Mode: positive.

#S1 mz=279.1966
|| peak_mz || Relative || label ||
|| 81.0702 || 65 || C6H9+ ||
|| 93.0701 || 40 || C7H9+ ||
|| 95.0857 || 75 || C7H11+ ||
|| 105.0701 || 39 || C8H9+ ||
|| 107.0857 || 65 || C8H11+ ||
|| 109.0650 || 50 || C7H9O+ ||
|| 109.1014 || 62 || C8H13+ ||
|| 119.0857 || 45 || C9H11+ ||
|| 121.1013 || 43 || C9H13+ ||
|| 123.0806 || 46 ||  ||
|| 145.1014 || 63 || C11H13+ ||
|| 159.1171 || 52 || C12H15+ ||
|| 161.1328 || 91 || C12H17+ ||
|| 163.1121 || 41 || C11H15O+ ||
|| 201.1640 || 80 || C15H21+ loss of C2H6O3 ||
|| 203.1435 || 47 || C14H19O+ loss of C3H8O2 ||
|| 261.1855 || 67 || C17H25O2+ loss of H2O ||
|| 279.1959 || 100 || C17H27O3+ precursor ||
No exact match. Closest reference: 5-hydroxyculmorin, CC1(C)C(O)CCC2(C)C3C(O)CC2(C)C(O)C31 ([M+H-H2O]+ 237.1849), shifted by +42.0106 (+C2H2O). Ion formula C17H27O3+. Suggests an acetyl group added. The scaffold is a hypothesis. RT = 273 s

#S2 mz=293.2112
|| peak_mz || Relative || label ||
|| 81.0701 || 36 || C6H9+ ||
|| 93.0700 || 39 || C7H9+ ||
|| 95.0493 || 33 || C6H7O+ ||
|| 95.0857 || 61 || C7H11+ ||
|| 105.0700 || 29 || C8H9+ ||
|| 107.0856 || 41 || C8H11+ ||
|| 109.0649 || 26 || C7H9O+ ||
|| 109.1013 || 48 || C8H13+ ||
|| 119.0856 || 41 || C9H11+ ||
|| 121.1014 || 38 || C9H13+ ||
|| 123.0805 || 63 ||  ||
|| 127.1119 || 26 || C8H15O+ ||
|| 133.1014 || 32 || C10H13+ ||
|| 137.0962 || 35 || C9H13O+ ||
|| 149.0964 || 38 || C10H13O+ ||
|| 151.1120 || 61 || C10H15O+ ||
|| 275.2006 || 65 || C18H27O2+ loss of H2O ||
|| 293.2112 || 100 || C18H29O3+ precursor ||
Composition C18H29O3+; not identified further. RT = 274 s

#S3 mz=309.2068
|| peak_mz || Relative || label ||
|| 81.0702 || 31 || C6H9+ ||
|| 93.0700 || 25 || C7H9+ ||
|| 95.0856 || 35 || C7H11+ ||
|| 107.0856 || 40 || C8H11+ ||
|| 109.0650 || 33 || C7H9O+ ||
|| 109.1014 || 34 || C8H13+ ||
|| 111.0805 || 28 || C7H11O+ ||
|| 119.0858 || 28 || C9H11+ ||
|| 121.1013 || 36 || C9H13+ ||
|| 123.0805 || 100 ||  ||
|| 125.0963 || 23 || C8H13O+ ||
|| 133.1013 || 21 || C10H13+ ||
|| 137.0963 || 50 || C9H13O+ ||
|| 165.0912 || 21 || C10H13O2+ ||
|| 193.1225 || 22 ||  ||
|| 273.1854 || 43 || C18H25O2+ loss of 2 H2O ||
|| 291.1949 || 65 || C18H27O3+ loss of H2O ||
|| 309.2055 || 42 || C18H29O4+ precursor ||
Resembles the [M+H-2H2O]+ spectrum of FA 18:2;O3 (m/z 293.2111); the precursor differs by +O. Ion formula C18H29O4+. The scaffold is a hypothesis. RT = 275 s

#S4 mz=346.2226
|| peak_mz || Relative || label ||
|| 79.0545 || 12 || C6H7+ ||
|| 81.0702 || 10 || C6H9+ ||
|| 91.0545 || 11 || C7H7+ ||
|| 93.0702 || 14 || C7H9+ ||
|| 95.0493 || 19 || C6H7O+ ||
|| 95.0856 || 15 || C7H11+ ||
|| 97.0650 || 33 || C6H9O+ ||
|| 99.0440 || 15 || C5H7O2+ ||
|| 101.0599 || 20 || C5H9O2+ ||
|| 107.0856 || 10 || C8H11+ ||
|| 109.0652 || 12 || C7H9O+ ||
|| 109.1015 || 8 || C8H13+ ||
|| 111.0806 || 16 || C7H11O+ ||
|| 113.0599 || 100 || C6H9O2+ ||
|| 119.0856 || 22 || C9H11+ ||
|| 121.1015 || 7 || C9H13+ ||
|| 123.0807 || 17 ||  ||
|| 125.0959 || 7 || C8H13O+ ||
Composition C17H32NO6+; not identified further. RT = 279 s

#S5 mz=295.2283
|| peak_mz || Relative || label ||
|| 81.0702 || 73 || C6H9+ ||
|| 83.0858 || 44 || C6H11+ ||
|| 93.0701 || 91 || C7H9+ ||
|| 95.0857 || 100 || C7H11+ ||
|| 99.0442 || 41 || C5H7O2+ ||
|| 107.0856 || 90 || C8H11+ ||
|| 109.0649 || 47 || C7H9O+ ||
|| 109.1013 || 84 || C8H13+ ||
|| 119.0858 || 49 || C9H11+ ||
|| 121.1013 || 83 || C9H13+ ||
|| 123.0806 || 84 ||  ||
|| 125.0963 || 63 || C8H13O+ ||
|| 133.1013 || 48 || C10H13+ ||
|| 135.1170 || 63 || C10H15+ ||
|| 137.0962 || 42 || C9H13O+ ||
|| 149.1327 || 53 || C11H17+ ||
|| 277.2165 || 86 || C18H29O2+ loss of H2O ||
|| 295.2271 || 42 || C18H31O3+ precursor ||
Composition C18H31O3+; not identified further. RT = 280 s

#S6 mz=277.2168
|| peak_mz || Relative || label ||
|| 81.0702 || 36 || C6H9+ ||
|| 93.0701 || 59 || C7H9+ ||
|| 95.0857 || 50 || C7H11+ ||
|| 99.0442 || 51 || C5H7O2+ ||
|| 107.0857 || 63 || C8H11+ ||
|| 109.1013 || 37 || C8H13+ ||
|| 119.0857 || 29 || C9H11+ ||
|| 121.1013 || 58 || C9H13+ ||
|| 123.0806 || 38 ||  ||
|| 125.0962 || 45 || C8H13O+ ||
|| 133.1013 || 32 || C10H13+ ||
|| 135.1170 || 58 || C10H15+ ||
|| 137.0599 || 40 || C8H9O2+ ||
|| 147.1170 || 25 || C11H15+ ||
|| 149.1327 || 63 || C11H17+ ||
|| 177.0914 || 33 || C11H13O2+ ||
|| 201.1642 || 25 || C15H21+ loss of C3H8O2 ||
|| 277.2166 || 100 || C18H29O2+ precursor ||
Composition C18H29O2+; not identified further. RT = 282 s

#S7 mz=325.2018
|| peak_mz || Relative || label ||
|| 81.0703 || 39 || C6H9+ ||
|| 93.0702 || 42 || C7H9+ ||
|| 95.0857 || 63 || C7H11+ ||
|| 97.0651 || 50 || C6H9O+ ||
|| 99.0804 || 29 || C6H11O+ ||
|| 107.0858 || 44 || C8H11+ ||
|| 109.0649 || 59 || C7H9O+ ||
|| 109.1013 || 57 || C8H13+ ||
|| 119.0856 || 38 || C9H11+ ||
|| 121.1013 || 77 || C9H13+ ||
|| 123.0806 || 100 ||  ||
|| 133.1012 || 32 || C10H13+ ||
|| 137.0963 || 50 || C9H13O+ ||
|| 145.1013 || 29 || C11H13+ ||
|| 163.1118 || 33 || C11H15O+ ||
|| 169.0868 || 39 || C9H13O3+ ||
|| 289.1802 || 31 || C18H25O3+ loss of 2 H2O ||
|| 325.2020 || 28 || C18H29O5+ precursor ||
Composition C18H29O5+; not identified further. RT = 284 s

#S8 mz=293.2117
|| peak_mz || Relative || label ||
|| 81.0702 || 32 || C6H9+ ||
|| 93.0700 || 31 || C7H9+ ||
|| 95.0493 || 24 || C6H7O+ ||
|| 95.0857 || 37 || C7H11+ ||
|| 107.0857 || 46 || C8H11+ ||
|| 109.1014 || 35 || C8H13+ ||
|| 119.0857 || 24 || C9H11+ ||
|| 121.1014 || 36 || C9H13+ ||
|| 123.0805 || 64 ||  ||
|| 125.0963 || 23 || C8H13O+ ||
|| 133.1014 || 25 || C10H13+ ||
|| 135.0807 || 25 || C9H11O+ ||
|| 137.0962 || 33 || C9H13O+ ||
|| 147.1170 || 25 || C11H15+ ||
|| 149.0964 || 37 || C10H13O+ ||
|| 151.1120 || 31 || C10H15O+ ||
|| 275.2009 || 57 || C18H27O2+ loss of H2O ||
|| 293.2114 || 100 || C18H29O3+ precursor ||
Composition C18H29O3+; not identified further. RT = 286 s

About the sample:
Species named by the depositors: Homo sapiens
MS platform: Q Exactive
Setting: house
Material: surface swab
Extract: ethanol
Dataset: Homechem LCMS data
Tags: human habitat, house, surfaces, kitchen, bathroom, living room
